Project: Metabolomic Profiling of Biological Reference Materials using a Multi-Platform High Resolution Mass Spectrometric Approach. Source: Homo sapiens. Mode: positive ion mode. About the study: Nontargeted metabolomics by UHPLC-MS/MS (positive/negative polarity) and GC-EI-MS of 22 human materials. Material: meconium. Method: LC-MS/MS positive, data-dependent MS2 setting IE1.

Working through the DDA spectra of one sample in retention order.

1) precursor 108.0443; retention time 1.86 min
ion 53.0390: 98 C4H5+ loss of C2HNO
ion 60.0447: 18
ion 65.0388: 10
ion 71.9294: 7
ion 80.0495: 588 C5H6N+ loss of CO
ion 81.0336: 29 C5H5O+ loss of HCN
ion 81.0448: 46
ion 81.0700: 25
ion 92.0574: 13
ion 96.0443: 105
ion 100.0241: 9
ion 106.0728: 6
ion 108.0444: 999 C6H6NO+ (precursor)
Which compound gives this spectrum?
The ion is C6H6NO+.

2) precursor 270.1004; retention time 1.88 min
ion 55.0180: 15
ion 67.0544: 52 C5H7+
ion 71.0492: 29
ion 83.0491: 16
ion 85.0648: 14
ion 87.0441: 38
ion 88.0394: 11
ion 95.0491: 249 C6H7O+
ion 113.0597: 999 C6H9O2+
ion 120.0113: 49 C3H6NO2S+
ion 122.0270: 25
ion 131.0703: 24
ion 145.0321: 14
ion 149.0808: 11
ion 163.0425: 26
ion 188.0740: 23
ion 234.0792: 72 C9H16NO4S+ loss of 2 H2O
ion 235.0633: 177 C9H15O5S+ loss of H2O + NH3
ion 252.0900: 43 C9H18NO5S+ loss of H2O
ion 253.0736: 36
ion 270.1001: 58 C9H20NO6S+ (precursor)
Annotation?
The ion is C9H20NO6S+.

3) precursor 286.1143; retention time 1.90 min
ion 57.0339: 15
ion 60.0448: 14
ion 73.0284: 21
ion 75.0441: 49 C3H7O2+
ion 84.0445: 11
ion 85.0283: 16
ion 102.0551: 18
ion 126.0550: 41 C6H8NO2+
ion 126.0775: 49
ion 136.0620: 18
ion 152.0567: 14
ion 154.0724: 999 C5H8N5O+
ion 184.0453: 13
ion 196.0829: 41 C7H10N5O2+ loss of C3H6O3
ion 204.0866: 22
ion 226.0558: 12
ion 226.0742: 12
ion 227.0494: 11
ion 263.0610: 20
ion 268.1038: 160 C10H14N5O4+ loss of H2O
ion 286.1144: 757 C10H16N5O5+ (precursor)
Annotation?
C10H16N5O5+; most likely C10H15N5O5 as [M+H]+. No structure assigned.
Ranked candidates for C10H15N5O5 [M+H]+: Nc1ncnc(NC2OC(CO)C(O)C2O)c1NC=O: 0.13; Nc1ncnc2c1NC(O)N2C1OC(CO)C(O)C1O: 0.07; other: 0.80

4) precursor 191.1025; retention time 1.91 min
ion 58.0654: 23
ion 59.0493: 28
ion 60.0447: 32
ion 68.0495: 38
ion 70.0651: 13
ion 84.0443: 33
ion 86.0600: 245 C4H8NO+
ion 87.0554: 14
ion 110.0602: 14
ion 114.0550: 255 C5H8NO2+ loss of C2H7NO2
ion 126.0551: 11
ion 127.0865: 36
ion 128.0706: 45 C6H10NO2+ loss of CH5NO2
ion 131.0190: 31
ion 132.0656: 999 C5H10NO3+ loss of C2H5NO
ion 145.0972: 235 C6H13N2O2+ loss of CH2O2
ion 146.0810: 10
ion 147.0249: 15
ion 149.0296: 49
ion 156.0655: 139 C7H10NO3+ loss of H2O + NH3
ion 173.0920: 73 C7H13N2O3+ loss of H2O
ion 174.0761: 64 C7H12NO4+ loss of NH3
ion 191.1026: 514 C7H15N2O4+ (precursor)
What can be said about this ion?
C7H15N2O4+; most likely C7H14N2O4 as [M+H]+. No structure assigned. Class: Carboxylic acids and derivatives.
Ranked candidates for C7H14N2O4 [M+H]+: CC(O)CNC(CC(N)=O)C(=O)O: 0.15; CC(CO)NC(CC(N)=O)C(=O)O: 0.04; other: 0.81

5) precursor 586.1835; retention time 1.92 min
ion 133.0346: 24
ion 148.1822: 21
ion 175.0456: 40
ion 184.0455: 105 C4H10NO7+
ion 187.0450: 42
ion 201.0607: 69
ion 202.0560: 46
ion 204.0864: 35
ion 211.0448: 59
ion 215.9960: 21
ion 217.0556: 63
ion 221.8248: 23
ion 245.0509: 119
ion 263.0620: 38
ion 275.0614: 67
ion 277.0766: 478
ion 286.0775: 155
ion 295.0622: 22
ion 295.0872: 999
ion 305.0709: 28
ion 309.8382: 24
ion 332.0857: 41
ion 337.1350: 45
ion 346.0984: 143
ion 347.0240: 29
ion 347.0838: 25
ion 365.0490: 16
ion 365.0927: 604 C21H18O4P+
ion 378.1250: 238 C22H21NO3P+
ion 388.1110: 27
ion 406.1184: 39
ion 430.1183: 37
ion 448.1298: 51 C25H23NO5P+
ion 550.1572: 28
ion 568.1730: 221 C29H31NO9P+ loss of H2O
ion 586.1770: 78 C29H33NO10P+ (precursor)
Identity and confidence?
Best formula C29H32NO10P as [M+H]+; not identified further.

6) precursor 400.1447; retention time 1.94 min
ion 57.0338: 27
ion 60.0447: 128 C2H6NO+
ion 61.0287: 13
ion 69.0336: 17
ion 73.0285: 118 C3H5O2+
ion 85.0284: 49 C4H5O2+
ion 88.0393: 30
ion 97.0284: 68 C5H5O2+
ion 106.0499: 999 C3H8NO3+
ion 115.0390: 96 C5H7O3+
ion 127.0390: 28
ion 130.0499: 16
ion 133.0495: 31
ion 145.0495: 33
ion 148.0605: 36
ion 172.0603: 12
ion 184.0602: 11
ion 202.0704: 16
ion 232.0818: 53 C9H14NO6+
ion 238.0916: 15
ion 250.0920: 73 C9H16NO7+
ion 268.1025: 144 C9H18NO8+
ion 400.1438: 39 C14H26NO12+ (precursor)
Best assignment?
The ion is C14H26NO12+.

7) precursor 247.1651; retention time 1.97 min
ion 60.0446: 22 C2H6NO+
ion 60.0810: 119 C3H10N+
ion 70.0288: 14
ion 73.0284: 18 C3H5O2+
ion 84.0809: 8
ion 85.0283: 22 C4H5O2+
ion 87.0554: 18 C3H7N2O+
ion 88.0392: 24 C3H6NO2+
ion 90.0550: 421 C3H8NO2+
ion 97.0284: 42 C5H5O2+
ion 100.0757: 88 C5H10NO+
ion 102.0914: 16
ion 111.0552: 38 C5H7N2O+
ion 114.0662: 139
ion 115.0390: 101 C5H7O3+
ion 115.0502: 20 C4H7N2O2+
ion 115.0630: 18
ion 115.0697: 105
ion 128.0704: 19 C6H10NO2+
ion 129.0545: 10
ion 130.1227: 49 C7H16NO+
ion 132.0657: 10
ion 133.0607: 36 C4H9N2O3+
ion 142.0863: 209 C7H12NO2+
ion 144.1018: 9
ion 146.0812: 185 C6H12NO3+
ion 157.0608: 338
ion 170.0812: 57 C8H12NO3+ loss of C3H11NO
ion 185.1650: 21 C10H21N2O+ loss of CH2O3
ion 188.0918: 263 C8H14NO4+ loss of C3H9N
ion 199.0710: 10
ion 205.1543: 11
ion 229.0819: 29
ion 229.1545: 48 C11H21N2O3+ loss of H2O
ion 247.1648: 999 C11H23N2O4+ (precursor)
Which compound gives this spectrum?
The ion is C11H23N2O4+.
Ranked candidates for C11H23N2O4 [M]+: CC(=O)NC(C(=O)O)C(O)CCC[N+](C)(C)C (in silico): 0.13; other: 0.87

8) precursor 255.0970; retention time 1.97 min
ion 55.0182: 11 C3H3O+
ion 57.0338: 21 C3H5O+
ion 69.0336: 24 C4H5O+
ion 73.0285: 20 C3H5O2+
ion 81.0336: 18
ion 83.0491: 53
ion 84.0808: 93
ion 85.0285: 35 C4H5O2+
ion 97.0286: 20 C5H5O2+
ion 99.0442: 13
ion 106.0286: 10 C6H4NO+
ion 108.0441: 13
ion 111.0442: 46
ion 115.0391: 32 C5H7O3+
ion 123.0553: 999 C6H7N2O+
ion 126.0549: 76
ion 127.0389: 26
ion 130.0863: 108
ion 133.0493: 45 C5H9O4+
ion 163.0786: 11
ion 255.0985: 34 C11H15N2O5+ (precursor)
Identity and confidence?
C11H15N2O5, [M]+: Nicotinamide riboside or an isomer (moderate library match). NC(=O)c1ccc[n+](C2OC(CO)C(O)C2O)c1. (Organooxygen compounds)

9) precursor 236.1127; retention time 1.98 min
ion 70.0652: 8
ion 71.0492: 381
ion 84.0444: 47 C4H6NO+
ion 85.0284: 9
ion 86.0599: 19
ion 87.0441: 7
ion 88.0757: 44 C4H10NO+
ion 102.0552: 36 C4H8NO2+
ion 106.0863: 7
ion 114.0552: 16 C5H8NO2+
ion 116.0706: 8
ion 122.0268: 7
ion 124.0758: 5 C7H10NO+
ion 126.0914: 10 C7H12NO+
ion 130.0500: 139 C5H8NO3+
ion 136.0755: 6
ion 142.0502: 16
ion 145.0321: 5
ion 148.0604: 79 C5H10NO4+ loss of C4H8O2
ion 154.0863: 63 C8H12NO2+ loss of CH6O4
ion 160.0605: 23 C6H10NO4+ loss of C3H8O2
ion 170.0810: 56 C8H12NO3+ loss of CH6O3
ion 172.0967: 124 C8H14NO3+ loss of CH2O2 + H2O
ion 182.0814: 62
ion 188.0916: 9 C8H14NO4+ loss of CH4O2
ion 190.0532: 9
ion 190.0712: 6
ion 190.1074: 485 C8H16NO4+ loss of CH2O2
ion 200.0918: 245 C9H14NO4+ loss of 2 H2O
ion 206.1020: 8 C8H16NO5+ loss of CH2O
ion 218.0474: 21
ion 218.1024: 157 C9H16NO5+ loss of H2O
ion 218.1242: 6
ion 219.0318: 6
ion 236.1128: 999 C9H18NO6+ (precursor)
Best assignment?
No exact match. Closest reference: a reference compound, CC(CO)NC(CCC(=O)O)C(=O)O ([M+H]+ 206.1023), shifted by +30.0106 (+CH2O). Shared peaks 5, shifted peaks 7. That gives C9H17NO6 ([M+H]+). The formula is firmer than the structure.

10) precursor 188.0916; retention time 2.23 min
ion 55.9347: 19
ion 56.0498: 17
ion 57.0338: 16
ion 58.0654: 59 C3H8N+
ion 60.0447: 17
ion 60.0810: 16 C3H10N+
ion 61.0285: 17
ion 84.0444: 919 C4H6NO+
ion 85.0284: 88 C4H5O2+
ion 87.0441: 17
ion 96.0807: 166 C6H10N+ loss of C2H4O4
ion 102.0550: 145 C4H8NO2+ loss of C4H6O2
ion 111.0439: 16
ion 114.0662: 70
ion 120.0199: 16
ion 124.0757: 337 C7H10NO+ loss of CH2O2 + H2O
ion 126.0550: 92
ion 128.0705: 97 C6H10NO2+ loss of C2H4O2
ion 130.0499: 26 C5H8NO3+ loss of C3H6O
ion 132.0203: 23
ion 133.0474: 19
ion 134.0356: 20
ion 142.0863: 771 C7H12NO2+ loss of CH2O2
ion 144.0198: 13
ion 144.1384: 44
ion 145.0354: 14
ion 146.0357: 60
ion 152.0706: 15
ion 158.0353: 38
ion 160.0969: 40
ion 162.0302: 19
ion 165.1127: 21
ion 170.0362: 165
ion 170.0812: 999 C8H12NO3+ loss of H2O
ion 176.0468: 29
ion 188.0915: 719 C8H14NO4+ (precursor)
Annotation?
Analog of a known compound (CCCNC(CCC(=O)O)C(=O)O); mass difference -2.0157, -H2. 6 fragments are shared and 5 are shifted. Ion C8H14NO4+, neutral C8H13NO4. The scaffold is a hypothesis.

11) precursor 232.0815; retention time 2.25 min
ion 57.0337: 32
ion 60.0446: 23
ion 73.0285: 30
ion 80.0494: 21
ion 81.0335: 175 C5H5O+
ion 84.0444: 237 C4H6NO+
ion 85.0284: 36
ion 86.0599: 25
ion 87.0438: 59 C4H7O2+
ion 96.0443: 21
ion 98.0600: 270 C5H8NO+
ion 108.0445: 168 C6H6NO+
ion 109.0283: 38
ion 111.0441: 47 C6H7O2+
ion 112.0397: 50 C5H6NO2+
ion 126.0549: 999 C6H8NO2+
ion 128.0705: 25
ion 129.0544: 37
ion 138.0551: 142 C7H8NO2+ loss of C2H6O4
ion 144.0654: 45 C6H10NO3+ loss of C3H4O3
ion 146.0812: 21
ion 150.0915: 25
ion 152.0713: 59 C8H10NO2+ loss of CH4O4
ion 154.0501: 24
ion 166.0863: 53
ion 168.0656: 214 C8H10NO3+ loss of CH2O2 + H2O
ion 172.0601: 42 C7H10NO4+ loss of C2H4O2
ion 178.0864: 37
ion 184.0966: 73
ion 186.0763: 65 C8H12NO4+ loss of CH2O2
ion 196.0603: 39
ion 196.0967: 98
ion 204.0392: 31
ion 214.0710: 84 C9H12NO5+ loss of H2O
ion 214.1065: 68
ion 232.0829: 133 C9H14NO6+ (precursor)
What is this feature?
The ion is C9H14NO6+.
Ranked candidates: CC(=O)N(C=O)C1C(O)OC(CO)C(O)C1O as [M+H-H2O]+: 0.22; (5-acetamido-3,4,6-trihydroxyoxan-2-yl)methyl formate, CC(=O)NC1C(O)OC(COC=O)C(O)C1O as [M+H-H2O]+: 0.05; CC(=O)NC1C2OC(COC=O)C(O2)C1O as [M+H]+: 0.04; CC(=O)NC1C(C(=O)O)OC(CO)C(O)C1O as [M+H-H2O]+: 0.04; other: 0.65

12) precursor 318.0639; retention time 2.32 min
ion 74.0060: 158 C2H4NS+
ion 105.0004: 119 C3H5O2S+
ion 107.0491: 95 C7H7O+
ion 114.0773: 45
ion 122.0271: 273 C3H8NO2S+
ion 126.0551: 74 C6H8NO2+
ion 135.0442: 186 C8H7O2+
ion 141.0006: 512 C6H5O2S+
ion 151.0395: 257 C8H7O3+
ion 161.0233: 60 C9H5O3+
ion 167.0163: 437 C8H7O2S+
ion 179.0343: 253 C9H7O4+
ion 182.0192: 45
ion 183.0113: 229 C8H7O3S+
ion 184.0453: 112 C4H10NO7+
ion 195.0111: 50 C9H7O3S+
ion 197.0437: 58 C9H9O5+
ion 207.0528: 84
ion 211.0058: 53 C9H7O4S+
ion 212.0380: 162 C9H10NO3S+
ion 213.0224: 260 C9H9O4S+
ion 216.0581: 154
ion 217.9667: 42
ion 225.0625: 111 C10H11NO5+•
ion 229.0156: 51 C9H9O5S+ loss of C3H7NO2
ion 230.0488: 82 C9H12NO4S+ loss of C3H4O3
ion 236.0381: 48 C11H10NO3S+ loss of CH6O4
ion 254.0479: 111 C11H12NO4S+ loss of CH2O2 + H2O
ion 272.0592: 146 C11H14NO5S+ loss of CH2O2
ion 300.0530: 80 C12H14NO6S+ loss of H2O
ion 301.0378: 999 C12H13O7S+ loss of NH3
ion 318.0636: 346 C12H16NO7S+ (precursor)
Which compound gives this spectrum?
Ion formula probably C12H16NO7S+.

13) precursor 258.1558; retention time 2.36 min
ion 57.0700: 9
ion 60.0559: 16
ion 70.0654: 7
ion 84.0447: 11
ion 96.0445: 10
ion 104.1069: 31 C5H14NO+
ion 129.0659: 10
ion 138.1551: 7
ion 155.0814: 78 C7H11N2O2+
ion 181.0971: 20 C9H13N2O2+ loss of CH7N3O
ion 197.1035: 41 C8H13N4O2+ loss of C2H7NO
ion 198.1236: 13 C9H16N3O2+ loss of CH4N2O
ion 199.1078: 298 C9H15N2O3+ loss of CH5N3
ion 214.1300: 197 C8H16N5O2+ loss of C2H4O
ion 216.1329: 9
ion 241.1298: 80 C10H17N4O3+ loss of NH3
ion 258.1561: 999 C10H20N5O3+ (precursor)
Identity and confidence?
C10H20N5O3+; most likely C10H19N5O3 as [M+H]+. No structure assigned.
Ranked candidates for C10H19N5O3 [M+H]+: CC(O)C1NC(=O)C(CCCNC(=N)N)NC1=O (in silico): 0.13; other: 0.87

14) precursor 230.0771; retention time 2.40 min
ion 70.0652: 237 C4H8N+
ion 71.0683: 38
ion 76.0393: 135 C2H6NO2+
ion 84.9616: 13
ion 85.0282: 15
ion 85.0393: 49 C3H5N2O+
ion 113.0346: 83 C4H5N2O2+
ion 127.0497: 35
ion 132.0653: 14
ion 152.0700: 37
ion 155.0452: 999 C6H7N2O3+ loss of C2H5NO2
ion 155.0809: 28
ion 166.0855: 18
ion 184.0048: 24
ion 184.0967: 117
ion 202.0160: 49
ion 212.0677: 17
ion 212.0897: 27
ion 213.0859: 53
Best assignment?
C8H12N3O5+; most likely C8H11N3O5 as [M+H]+. No structure assigned. Class: Carboxylic acids and derivatives.

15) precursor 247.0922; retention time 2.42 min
ion 62.9500: 6
ion 73.0285: 6
ion 82.9348: 7
ion 84.0446: 19 C4H6NO+
ion 84.0809: 10
ion 85.0287: 9
ion 88.0394: 16 C3H6NO2+
ion 90.0552: 28 C3H8NO2+
ion 96.0443: 11
ion 111.0551: 37 C5H7N2O+
ion 114.0662: 136
ion 115.0630: 17
ion 115.0697: 119
ion 122.0237: 12 C6H4NO2+
ion 127.0503: 9
ion 140.0586: 7
ion 143.0186: 9
ion 157.0610: 131 C6H9N2O3+ loss of C3H6O3
ion 158.0278: 9
ion 183.0765: 185 C8H11N2O3+ loss of CH2O2 + H2O
ion 188.0924: 12 C8H14NO4+ loss of CHNO2
ion 199.0714: 74 C8H11N2O4+ loss of CH4O2
ion 200.0918: 8
ion 201.0863: 237 C8H13N2O4+ loss of CH2O2
ion 211.0737: 9
ion 219.0178: 12
ion 219.0363: 10
ion 229.0180: 15
ion 229.0818: 281 C9H13N2O5+ loss of H2O
ion 229.1276: 10
ion 237.0279: 11
ion 247.0933: 999 C9H15N2O6+ (precursor)
What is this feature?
C9H15N2O6+; most likely C9H14N2O6 as [M+H]+. No structure assigned.

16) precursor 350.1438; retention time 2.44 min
ion 60.0447: 125 C2H6NO+
ion 73.0285: 57 C3H5O2+
ion 75.0441: 356 C3H7O2+
ion 84.0443: 69 C4H6NO+
ion 85.0285: 77 C4H5O2+
ion 121.0285: 112 C7H5O2+
ion 126.0550: 479 C6H8NO2+
ion 138.0550: 999 C7H8NO2+
ion 144.0656: 124 C6H10NO3+
ion 167.0340: 160 C8H7O4+
ion 168.0656: 563 C8H10NO3+
ion 172.0609: 52 C7H10NO4+
ion 179.0336: 70 C9H7O4+
ion 184.0455: 54 C4H10NO7+
ion 185.0467: 49
ion 186.0762: 442 C8H12NO4+
ion 197.0449: 91
ion 204.0867: 689 C8H14NO5+
ion 214.0712: 78 C9H12NO5+
ion 232.0815: 62 C9H14NO6+
ion 245.0502: 135
ion 246.0516: 117 C13H10O5+•
ion 247.0484: 159
ion 263.0610: 166
ion 264.0625: 150 C13H12O6+•
ion 265.0597: 183
ion 274.0921: 340 C11H16NO7+ loss of C3H8O2
ion 275.0967: 97
ion 286.0760: 73
ion 287.0797: 103
ion 288.0750: 78
ion 292.1025: 397 C11H18NO8+ loss of C3H6O
ion 293.1059: 125
ion 346.0977: 140
ion 347.0997: 256
ion 348.0968: 246
Which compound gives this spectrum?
The ion is C14H24NO9+.

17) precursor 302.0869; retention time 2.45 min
ion 60.0446: 166 C2H6NO+
ion 84.0444: 20
ion 85.0283: 20
ion 96.0443: 29
ion 106.0652: 40
ion 107.0492: 26
ion 110.0601: 25
ion 122.0598: 32
ion 126.0548: 20
ion 132.0444: 42 C8H6NO+
ion 134.0599: 61 C8H8NO+
ion 135.0441: 65 C8H7O2+
ion 136.0393: 43 C7H6NO2+
ion 138.0549: 53 C7H8NO2+
ion 140.0345: 23
ion 150.0549: 115 C8H8NO2+
ion 151.0390: 266 C8H7O3+
ion 152.0703: 31
ion 154.0497: 29
ion 160.0392: 24
ion 172.0604: 38
ion 178.0498: 169 C9H8NO3+
ion 179.0339: 999 C9H7O4+
ion 182.0448: 260 C8H8NO4+
ion 184.0605: 32
ion 196.0604: 172 C9H10NO4+
ion 197.0443: 63 C9H9O5+
ion 214.0710: 27
ion 220.0606: 34
ion 224.0553: 79 C10H10NO5+ loss of C2H6O3
ion 225.0390: 95 C10H9O6+ loss of C2H7NO2
ion 238.0705: 43 C11H12NO5+ loss of CH2O2 + H2O
ion 242.0657: 121 C10H12NO6+ loss of C2H4O2
ion 260.0761: 30
ion 284.0760: 63 C12H14NO7+ loss of H2O
ion 302.0869: 370 C12H16NO8+ (precursor)
Which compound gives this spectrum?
The ion is C12H16NO8+.

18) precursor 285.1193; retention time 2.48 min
ion 57.0701: 30
ion 60.0447: 25
ion 71.0856: 22
ion 85.0281: 15
ion 85.1011: 19
ion 95.0603: 32
ion 102.0551: 37
ion 110.0713: 470 C5H8N3+
ion 126.0549: 26
ion 130.0500: 27
ion 138.0547: 13
ion 156.0768: 999 C6H10N3O2+
ion 163.0974: 17
ion 179.0922: 28
ion 180.0376: 20
ion 193.1083: 35
ion 205.1084: 24
ion 207.0875: 25
ion 213.0364: 19
ion 221.1037: 16
ion 223.0820: 33
ion 225.0978: 63 C9H13N4O3+ loss of C2H4O2
ion 227.0510: 18
ion 231.0462: 70
ion 231.0813: 14
ion 237.0979: 77 C10H13N4O3+ loss of CH4O2
ion 239.1127: 13
ion 241.0295: 56
ion 243.1087: 44 C9H15N4O4+ loss of C2H2O
ion 245.0613: 17
ion 249.0982: 96 C11H13N4O3+ loss of 2 H2O
ion 257.0618: 48
ion 259.0408: 119
ion 267.1089: 165 C11H15N4O4+ loss of H2O
ion 275.0727: 20
ion 285.1190: 364 C11H17N4O5+ (precursor)
Identity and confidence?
C11H17N4O5+; most likely C11H16N4O5 as [M+H]+. No structure assigned. Class: Carboxylic acids and derivatives.
Ranked candidates for C11H16N4O5 [M+H]+: gamma-Glu-His, NC(CCC(=O)NC(Cc1cnc[nH]1)C(=O)O)C(=O)O: 0.50; other: 0.50
